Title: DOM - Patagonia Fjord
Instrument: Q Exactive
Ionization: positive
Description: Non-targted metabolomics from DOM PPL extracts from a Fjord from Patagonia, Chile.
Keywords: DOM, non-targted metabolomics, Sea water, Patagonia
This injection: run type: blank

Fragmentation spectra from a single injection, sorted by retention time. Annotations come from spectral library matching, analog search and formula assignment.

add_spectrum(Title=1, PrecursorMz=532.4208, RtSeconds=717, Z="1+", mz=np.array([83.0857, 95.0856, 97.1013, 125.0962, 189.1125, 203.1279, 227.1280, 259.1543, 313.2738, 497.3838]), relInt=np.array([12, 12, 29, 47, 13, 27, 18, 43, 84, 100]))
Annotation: Likely formula C29H54O7 ([M+NH4]+, ion C29H58NO7+). Class: Glycerolipids. (p = 1.00).
Peak formulas, by exact mass: m/z 83.0857 C6H11+; m/z 95.0856 C7H11+; m/z 97.1013 C7H13+; m/z 125.0962 C8H13O+; m/z 189.1125 C9H17O4+; m/z 203.1279 C10H19O4+; m/z 227.1280 C12H19O4+; m/z 259.1543 C13H23O5+; m/z 313.2738 C19H37O3+; m/z 497.3838 C29H53O6+ loss of H2O + NH3
Ranked candidates for C29H54O7 [M+NH4]+: CCCCCCCCCCCCCCCC(=O)OCC(CO)OC(=O)CCCCCCCC(=O)OC (in silico) (5%); CCCCCCCCCCCCCCCC(=O)OC(CO)COC(=O)CCCCCCCC(=O)OC (in silico) (5%); none of these (90%)

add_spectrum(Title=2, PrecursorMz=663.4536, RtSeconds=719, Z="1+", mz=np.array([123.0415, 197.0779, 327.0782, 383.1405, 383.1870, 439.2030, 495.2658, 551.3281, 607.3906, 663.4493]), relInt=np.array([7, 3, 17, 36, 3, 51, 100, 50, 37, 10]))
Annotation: Tris(2,4-di-tert-butylphenyl)phosphate, C42H63O4P, [M+H]+, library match (level 2). SMILES O(c1ccc(C(C)(C)C)cc1C(C)(C)C)P(=O)(Oc1ccc(C(C)(C)C)cc1C(C)(C)C)Oc1ccc(C(C)(C)C)cc1C(C)(C)C. (Organic acids and derivatives / Organic phosphoric acids and derivatives).
Peak formulas, by exact mass: m/z 383.1405 C22H24O4P+; m/z 439.2030 C26H32O4P+; m/z 495.2658 C30H40O4P+; m/z 551.3281 C34H48O4P+; m/z 607.3906 C38H56O4P+ loss of C4H8; m/z 663.4493 C42H64O4P+ (precursor)

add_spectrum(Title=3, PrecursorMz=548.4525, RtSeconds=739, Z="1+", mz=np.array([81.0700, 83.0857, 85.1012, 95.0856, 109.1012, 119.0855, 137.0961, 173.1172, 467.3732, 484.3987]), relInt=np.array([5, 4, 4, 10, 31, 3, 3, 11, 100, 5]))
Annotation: Likely formula C30H58O7 ([M+NH4]+, ion C30H62NO7+). (p = 0.96).
Peak formulas, by exact mass: m/z 81.0700 C6H9+; m/z 95.0856 C7H11+; m/z 109.1012 C8H13+; m/z 173.1172 C9H17O3+; m/z 467.3732 C28H51O5+ loss of C2H11NO2; m/z 484.3987 C28H54NO5+ loss of C2H8O2

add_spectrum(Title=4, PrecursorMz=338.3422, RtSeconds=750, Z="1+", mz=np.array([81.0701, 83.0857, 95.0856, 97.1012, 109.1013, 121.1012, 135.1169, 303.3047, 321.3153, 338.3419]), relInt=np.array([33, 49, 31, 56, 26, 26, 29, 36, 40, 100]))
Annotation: Likely formula C22H43NO ([M+H]+, ion C22H44NO+). Class: Fatty Acyls. (p = 0.96).
Peak formulas, by exact mass: m/z 81.0701 C6H9+; m/z 83.0857 C6H11+; m/z 95.0856 C7H11+; m/z 97.1012 C7H13+; m/z 109.1013 C8H13+; m/z 121.1012 C9H13+; m/z 135.1169 C10H15+; m/z 303.3047 C22H39+ loss of H2O + NH3; m/z 321.3153 C22H41O+ loss of NH3; m/z 338.3419 C22H44NO+ (precursor)

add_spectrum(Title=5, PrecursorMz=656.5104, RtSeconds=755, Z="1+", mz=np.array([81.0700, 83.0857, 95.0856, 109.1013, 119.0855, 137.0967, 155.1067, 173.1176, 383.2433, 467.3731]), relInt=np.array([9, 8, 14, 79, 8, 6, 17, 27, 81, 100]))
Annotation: Composition C37H70NO8+; not identified further. Class: Glycerolipids. (p = 0.99).
Peak formulas, by exact mass: m/z 81.0700 C6H9+; m/z 83.0857 C6H11+; m/z 95.0856 C7H11+; m/z 109.1013 C8H13+; m/z 119.0855 C9H11+; m/z 137.0967 C9H13O+; m/z 155.1067 C9H15O2+; m/z 173.1176 C9H17O3+; m/z 383.2433 C21H35O6+; m/z 467.3731 C28H51O5+

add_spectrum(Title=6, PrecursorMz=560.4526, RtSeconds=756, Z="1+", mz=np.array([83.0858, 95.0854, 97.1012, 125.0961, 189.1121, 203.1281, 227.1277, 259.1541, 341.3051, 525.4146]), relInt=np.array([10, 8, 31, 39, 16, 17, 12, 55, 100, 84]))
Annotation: Tentative composition C31H62NO7+.
Peak formulas, by exact mass: m/z 83.0858 C6H11+; m/z 95.0854 C7H11+; m/z 97.1012 C7H13+; m/z 125.0961 C8H13O+; m/z 189.1121 C9H17O4+; m/z 203.1281 C10H19O4+; m/z 227.1277 C12H19O4+; m/z 259.1541 C13H23O5+; m/z 341.3051 C21H41O3+; m/z 525.4146 C31H57O6+ loss of H2O + NH3

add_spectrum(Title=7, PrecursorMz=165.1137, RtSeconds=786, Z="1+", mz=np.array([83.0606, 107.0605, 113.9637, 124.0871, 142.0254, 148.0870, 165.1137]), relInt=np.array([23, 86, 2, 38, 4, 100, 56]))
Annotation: Composition C8H13N4+; not identified further. (p = 1.00).
Peak formulas, by exact mass: m/z 83.0606 C4H7N2+ loss of C4H6N2; m/z 107.0605 C6H7N2+ loss of C2H6N2; m/z 124.0871 C6H10N3+ loss of C2H3N; m/z 148.0870 C8H10N3+ loss of NH3; m/z 165.1137 C8H13N4+ (precursor)
